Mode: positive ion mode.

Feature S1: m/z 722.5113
strong at m/z 364.2606 [C18H39NO4P+] / 359.2577 [C23H35O3+] / 266.2841 [C18H36N+] / 201.1639 [C15H21+] / 184.0732 [C5H15NO4P+] / 159.1167 [C12H15+] / 147.1167 [C11H15+] / 145.1010 [C11H13+] / 133.1011 [C10H13+] / 131.0854 [C10H11+] / 129.0546 [C6H9O3+] / 121.1010 [C9H13+] / 119.0854 [C9H11+] / 117.0696 [C9H9+] / 109.1010 [C8H13+] / 107.0853 [C8H11+] / 105.0696 [C8H9+] / 95.0852 [C7H11+] / 93.0695 [C7H9+] / 91.0539 [C7H7+].
weak at m/z 173.1323 [C13H17+] / 171.1168 [C13H15+] / 161.1323 [C12H17+] / 157.1010 [C12H13+] / 143.0854 [C11H11+] / 135.1167 [C10H15+] / 129.0696 [C10H9+] / 97.0644 [C6H9O+].
What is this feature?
Ion formula C41H73NO7P+; adduct and structure open. Class: Glycerophospholipids. (p = 1.00). Observed at 3178 s.

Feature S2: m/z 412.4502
strong at m/z 412.4508 [C27H58NO+ precursor] / 296.3311 [C20H42N+ (C7H16O lost)] / 240.2685 [C16H34N+ (C11H24O lost)] / 212.2372 [C14H30N+].
weak at m/z 394.4405 [C27H56N+ (H2O lost)] / 356.3884 [C23H50NO+ (C4H8 lost)] / 341.3971 / 300.3260 [C19H42NO+ (C8H16 lost)] / 282.3152 / 268.3000 [C18H38N+ (C9H20O lost)] / 244.2635 [C15H34NO+ (C12H24 lost)] / 226.2531 / 216.2321 [C13H30NO+ (C14H28 lost)] / 184.2060 [C12H26N+] / 160.1694 [C9H22NO+] / 158.1542 / 156.1747 [C10H22N+].
Which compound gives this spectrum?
Likely formula C27H57NO ([M+H]+, ion C27H58NO+). Class: Organonitrogen compounds. (p = 0.88). Observed at 3202 s.

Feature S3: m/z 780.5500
strong at m/z 780.5499 [C42H80NNaO8P+ precursor] / 721.4767 [C39H71NaO8P+ (C3H9N lost)] / 597.4845 / 575.5031 [C37H67O4+] / 184.0733 / 146.9817 [C2H5NaO4P+].
weak at m/z 639.5280 / 467.2540 / 465.2351 / 439.2216.
What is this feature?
Ion formula C42H80NNaO8P+; adduct and structure open. Class: Glycerophospholipids. (p = 0.99). Observed at 3265 s.

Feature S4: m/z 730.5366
strong at m/z 589.5189 [C38H69O4+ (C2H8NO4P lost)] / 184.0733 [C5H15NO4P+].
weak at m/z 339.2891 / 325.2733 / 308.2945 / 294.2789 / 266.2842 [C18H36N+] / 265.2523 [C18H33O+] / 251.2370 [C17H31O+] / 233.2263 / 149.1324 / 135.1169 / 121.1010 / 109.1011 / 97.1009 / 95.0852.
Identity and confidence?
Ion formula C40H77NO8P+; adduct and structure open. Class: Glycerophospholipids. (p = 0.99). Observed at 3293 s.

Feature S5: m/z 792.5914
strong at m/z 651.7075 / 184.0726 [C5H15NO4P+].
weak at m/z 733.6898 / 732.6606 / 607.7316 / 606.7383 / 605.7465 / 552.5211 / 526.4896.
Identity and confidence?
ether phosphatidylcholine; PC O-38:6; C46H82NO7P; [M+H]+. Sum composition; the individual chains are not resolved. Observed at 3355 s.

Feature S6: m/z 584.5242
strong at m/z 566.5869 / 538.5546 / 524.5391 / 510.5243 [C33H68NO2+ (C2H2O3 lost)] / 496.5058 / 482.4933 [C31H64NO2+ (C4H6O3 lost)] / 468.4765 [C30H62NO2+ (C5H8O3 lost)] / 454.4617 [C29H60NO2+ (C6H10O3 lost)] / 440.4464 [C28H58NO2+ (C7H12O3 lost)] / 426.4304 [C27H56NO2+ (C8H14O3 lost)] / 412.4153 [C26H54NO2+ (C9H16O3 lost)] / 380.4241 [C26H54N+] / 299.3184 / 296.3310 [C20H42N+] / 284.2951 [C18H38NO+] / 264.2687 [C18H34N+].
weak at m/z 550.5903 / 549.4926 / 506.5638 / 408.4541 / 394.4387 [C27H56N+ (C8H14O5 lost)] / 352.3929 [C24H50N+] / 328.3224 / 313.2744 [C19H37O3+] / 311.2589 [C19H35O3+] / 310.3111 [C20H40NO+] / 270.2785 [C17H36NO+] / 256.2634 [C16H34NO+].
Annotation?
Ion formula C35H70NO5+; adduct and structure open. Class: Glycerolipids. (p = 0.99). Observed at 3492 s.

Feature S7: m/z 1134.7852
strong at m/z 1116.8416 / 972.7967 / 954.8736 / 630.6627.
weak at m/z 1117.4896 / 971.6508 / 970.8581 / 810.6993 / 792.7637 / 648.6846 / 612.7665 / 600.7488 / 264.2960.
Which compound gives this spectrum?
Unassigned. Observed at 3509 s.

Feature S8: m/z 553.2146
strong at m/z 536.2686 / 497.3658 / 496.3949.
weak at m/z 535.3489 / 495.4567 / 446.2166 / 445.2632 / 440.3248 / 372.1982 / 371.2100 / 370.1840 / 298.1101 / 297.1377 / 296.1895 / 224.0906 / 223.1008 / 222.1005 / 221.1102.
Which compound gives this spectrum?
Not annotated. Observed at 3511 s.

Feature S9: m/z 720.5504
strong at m/z 579.5336 [C37H71O4+ (C2H8NO4P lost)] / 185.0768 / 184.0731 [C5H15NO4P+].
weak at m/z 703.3700 / 671.4088 / 627.4071 / 609.8011 / 545.3223 / 488.4717 / 371.9214 / 313.2705 / 299.8396 / 282.2805 / 269.0046 / 267.2685 / 239.2361 / 234.7517 / 186.0779 / 95.0848.
What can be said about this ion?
Ion formula C39H79NO8P+; adduct and structure open. Class: Glycerophospholipids. (p = 0.99). Observed at 3528 s.

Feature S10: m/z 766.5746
strong at m/z 389.3046 [C25H41O3+] / 378.2766 [C19H41NO4P+] / 184.0732 [C5H15NO4P+].
weak at m/z 707.4983 [C41H72O7P+ (C3H9N lost)] / 625.5152 / 561.5242 / 406.3080 / 298.3091 / 280.2995 [C19H38N+] / 279.2679 / 263.2562 / 262.2529 / 203.1793 / 149.1323 / 147.1166 / 146.9816 / 145.1008 / 135.1167 [C10H15+] / 133.1011 / 131.0854 / 121.1010 [C9H13+] / 119.0854 / 109.1009 / 107.0853 / 105.0696 / 95.0852 [C7H11+] / 93.0695 [C7H9+] / 91.0539.
What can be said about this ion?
Ion formula C44H81NO7P+; adduct and structure open. Class: Glycerophospholipids. (p = 0.99). Observed at 3534 s.

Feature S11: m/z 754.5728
strong at m/z 392.2920 [C20H43NO4P+] / 391.3205 [C25H43O3+] / 363.2894 [C23H39O3+].
weak at m/z 365.3055 / 364.2604 [C18H39NO4P+] / 362.2776 / 294.3152 [C20H40N+] / 266.2845 / 250.2530 / 184.0733 / 173.1325 / 163.1483 / 149.1324 / 147.1168 / 146.9818 / 145.1011 / 135.1168 / 133.1011 / 131.0856 / 123.1168 / 121.1010 [C9H13+] / 119.0855 / 109.1010 [C8H13+] / 107.0854 / 105.0697 / 95.0852 [C7H11+] / 93.0696 [C7H9+] / 91.0538.
What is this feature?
Ion formula C43H81NO7P+; adduct and structure open. Class: Glycerophospholipids. (p = 1.00). Observed at 3576 s.

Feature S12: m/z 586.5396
strong at m/z 569.5156 [C35H69O5+ (NH3 lost)] / 551.5829 / 313.2730 [C19H37O3+].
weak at m/z 568.6844 / 567.6222 / 552.3544 / 370.3842 / 285.2794.
Which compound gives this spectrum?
Ion formula probably C35H72NO5+. Observed at 3635 s.

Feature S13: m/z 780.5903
strong at m/z 420.3235 [C22H47NO4P+] / 392.2919 [C20H43NO4P+] / 389.3047 [C25H41O3+] / 361.2733 [C23H37O3+] / 322.3464 [C22H44N+] / 203.1794 [C15H23+] / 184.0733 [C5H15NO4P+].
weak at m/z 294.3152 [C20H40N+] / 278.2839 [C19H36N+] / 269.2262 [C20H29+] / 264.2684 [C18H34N+] / 185.1323 [C14H17+] / 157.1011 [C12H13+] / 147.1167 [C11H15+] / 146.9817 / 145.1011 [C11H13+] / 135.1168 [C10H15+] / 133.1011 [C10H13+] / 131.0854 [C10H11+] / 129.0546 [C6H9O3+] / 121.1010 [C9H13+] / 119.0854 [C9H11+] / 117.0696 [C9H9+] / 109.1010 [C8H13+] / 107.0853 [C8H11+] / 95.0852 [C7H11+] / 93.0695 [C7H9+] / 91.0539 [C7H7+].
What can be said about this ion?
Ion formula C45H83NO7P+; adduct and structure open. Class: Glycerophospholipids. (p = 1.00). Observed at 3706 s.

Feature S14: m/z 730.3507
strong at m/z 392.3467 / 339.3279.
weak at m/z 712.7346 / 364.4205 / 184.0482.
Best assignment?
Formula C39H45F2N7O5 ([M+H]+), rings plus double bonds: 20. No structure assigned. Observed at 3713 s.

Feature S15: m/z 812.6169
strong at m/z 184.0733 [C5H15NO4P+].
weak at m/z 812.6104 [C46H87NO8P+ precursor] / 753.5320 / 752.5270 / 629.5387 / 628.5347 / 627.5312 / 607.5577 / 606.5535 / 605.5499 / 207.9981 / 185.0768 / 146.9818 / 124.9998.
What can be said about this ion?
Likely formula C46H86NO8P ([M+H]+, ion C46H87NO8P+). Class: Glycerophospholipids. (p = 0.99). Observed at 3743 s.

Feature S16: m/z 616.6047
strong at m/z 282.2793 [C18H36NO+] / 264.2686 [C18H34N+] / 250.2532 [C17H32N+].
weak at m/z 616.5981 [C41H78NO2+ precursor] / 598.5923 / 268.2634 [C17H34NO+] / 252.2687 [C17H34N+] / 238.2532 [C16H32N+] / 121.1011 / 95.0853.
Best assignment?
Ion formula C41H78NO2+; adduct and structure open. Class: Sphingolipids. (p = 0.99). Observed at 3750 s.

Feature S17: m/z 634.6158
strong at m/z 616.6037 [C41H78NO2+ (H2O lost)] / 368.3860 / 291.2318 [C19H31O2+] / 284.2976 / 284.2572 [C17H34NO2+] / 282.2777 [C18H36NO+] / 266.2450 / 265.2724 / 264.2679 [C18H34N+] / 250.2532 [C17H32N+] / 153.1269 [C10H17O+] / 149.1322 [C11H17+] / 137.1323 [C10H17+] / 135.1169 [C10H15+] / 133.0866 / 123.1172 [C9H15+] / 121.1011 [C9H13+] / 111.1164 [C8H15+] / 110.1037 / 109.1009 [C8H13+] / 98.1045 / 97.1008 [C7H13+] / 95.0852 [C7H11+] / 93.0687.
weak at m/z 489.2710 / 470.8776 / 265.2494 / 206.7638.
Best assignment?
Fragments are those of a ceramide. Mass fits Cer 41:2;O2, C41H79NO3, as [M+H]+. Only the total of carbons and double bonds is known. Observed at 3751 s.

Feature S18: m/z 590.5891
strong at m/z 268.2634 [C17H34NO+] / 264.2686 [C18H34N+] / 250.2530 [C17H32N+].
weak at m/z 572.5768 / 340.3573 / 282.2792 / 252.2684 / 238.2532 [C16H32N+] / 236.2375 [C16H30N+].
What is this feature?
Likely formula C39H77NO3 ([M+H-H2O]+, ion C39H76NO2+). Class: Sphingolipids. (p = 0.98). Observed at 3755 s.

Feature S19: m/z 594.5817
strong at m/z 328.3208 [C20H42NO2+] / 310.3101 [C20H40NO+].
weak at m/z 576.6071 / 338.3419 [C22H44NO+] / 311.2935 / 300.2896 [C18H38NO2+] / 282.2790 [C18H36NO+] / 267.2680 / 123.1168 [C9H15+] / 109.1010 [C8H13+] / 95.0852 [C7H11+].
Best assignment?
Level 3: related to Cer 36:0;O2, with +C2H2 (+26.0157 Da). Likely C38H75NO3, observed as [M+H]+. Treat the relationship as a lead only. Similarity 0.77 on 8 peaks. Observed at 3822 s.

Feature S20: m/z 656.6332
strong at m/z 280.2632 [C18H34NO+] / 264.2683 [C18H34N+] / 262.2529 [C18H32N+].
weak at m/z 638.6235 / 439.3774 / 292.3003 / 290.2839 / 282.2789 [C18H36NO+] / 252.2687 / 250.2530 [C17H32N+] / 183.1743 / 121.1010 / 109.1010 / 95.0852 / 93.0696.
What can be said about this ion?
Lipid: Cer 44:3;O2 (C44H83NO3, [M+H-H2O]+). Only the total of carbons and double bonds is known. Observed at 3843 s.

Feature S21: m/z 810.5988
strong at m/z 627.5898 [C39H79O5+ (C7H6NO3P lost)] / 626.5838 / 265.2718 / 264.2685 [C18H34N+] / 184.0734 [C5H15NO4P+] / 146.9818.
weak at m/z 751.5830 / 750.5763 [C44H81NO6P+ (C2H4O2 lost)] / 631.6583 / 605.5494 [C39H73O4+] / 587.5952 / 586.5925 / 467.2536 / 364.3572 / 296.2949 / 283.2827 / 282.2794 [C18H36NO+] / 279.2875 / 278.2841 [C19H36N+] / 266.2747 / 253.2723 / 252.2686 [C17H34N+] / 185.0768 / 135.1166 / 124.9997 [C2H6O4P+] / 121.1010 / 109.1011 / 95.0853.
Identity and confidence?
Likely formula C46H84NO8P ([M+H]+, ion C46H85NO8P+). Class: Glycerophospholipids. (p = 0.92). Observed at 3850 s.

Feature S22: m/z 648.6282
strong at m/z 282.2789 [C18H36NO+] / 264.2684 [C18H34N+] / 252.2690 [C17H34N+] / 236.2371 [C16H30N+] / 111.1168 [C8H15+].
weak at m/z 630.6469 / 556.0198 / 423.3423 / 344.9104 / 280.2632 [C18H34NO+] / 266.2719 / 262.2515 [C18H32N+] / 250.2534 [C17H32N+] / 224.2352 / 211.2303 / 151.1480 [C11H19+] / 137.1328 [C10H17+] / 132.9756 / 127.1098 / 123.1174 [C9H15+] / 109.1007 [C8H13+] / 97.1007 [C7H13+] / 95.0846 [C7H11+].
What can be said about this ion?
Cer 42:2;O2, C42H81NO3, [M+H]+; ceramide by its class-specific fragments. Observed at 3875 s.

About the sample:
Sample origin: Homo sapiens
Instrument: LTQ Orbitrap Velos
Material: primary lung fibroblasts
Treatment: icMERS-CoV infection
Method: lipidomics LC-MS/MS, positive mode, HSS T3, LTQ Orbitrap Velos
Time: 12 h
Study: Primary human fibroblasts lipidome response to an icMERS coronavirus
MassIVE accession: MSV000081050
